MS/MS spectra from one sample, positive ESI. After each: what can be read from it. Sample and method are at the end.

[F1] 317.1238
strong (>30%): 178.0635 [C10H10O3+•] 185.0803 [C9H13O4+ (loss of C5H8O4)] 194.0566 [C10H10O4+•] 197.0812 [C10H13O4+ (loss of C4H8O4)] 209.0818 [C11H13O4+ (loss of C3H8O4)] 227.0931 263.0907 [C14H15O5+ (loss of 3 H2O)] 281.1044
medium (5-30%): 167.0705 [C9H11O3+ (loss of C5H10O5)] 221.0804 [C12H13O4+ (loss of C2H8O4)] 235.0956 [C13H15O4+ (loss of CH6O4)] 251.0928 [C13H15O5+ (loss of CH6O3)] 299.1138 [C14H19O7+ (loss of H2O)] 317.1273
Annotation: Ion formula C14H21O8+; adduct and structure open. Possibly formed in the source. Confidence 1.00. Eluted at 2.6 min.

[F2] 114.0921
strong (>30%): 114.0927 [C6H12NO+ (precursor)]
medium (5-30%): 91.9986 97.0642 [C6H9O+ (loss of NH3)]
Annotation: Ion formula C6H12NO+; adduct and structure open. Confidence 0.95. Eluted at 3.1 min.

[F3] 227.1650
strong (>30%): 109.1017 [C8H13+ (loss of C5H10O3)] 123.0809 [C8H11O+ (loss of C5H12O2)] 127.1125 [C8H15O+ (loss of C5H8O2)] 151.1119 [C10H15O+ (loss of C3H8O2)] 191.1425 [C13H19O+ (loss of 2 H2O)] 209.1539 [C13H21O2+ (loss of H2O)] 210.1577 227.1656 [C13H23O3+ (precursor)]
medium (5-30%): 125.0971 [C8H13O+ (loss of C5H10O2)] 133.1004 [C10H13+ (loss of C3H10O3)] 149.1316 [C11H17+ (loss of C2H6O3)] 167.1426 [C11H19O+ (loss of C2H4O2)] 169.1251 209.1175
Annotation: Ion formula C13H23O3+; adduct and structure open. Confidence 1.00. Eluted at 3.2 min.

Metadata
Organism: Homo sapiens
MS platform: maXis
Preparation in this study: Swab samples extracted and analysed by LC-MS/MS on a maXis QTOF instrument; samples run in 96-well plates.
Run details: material: skin of right hand
Project: Amazon skin and environmental samples
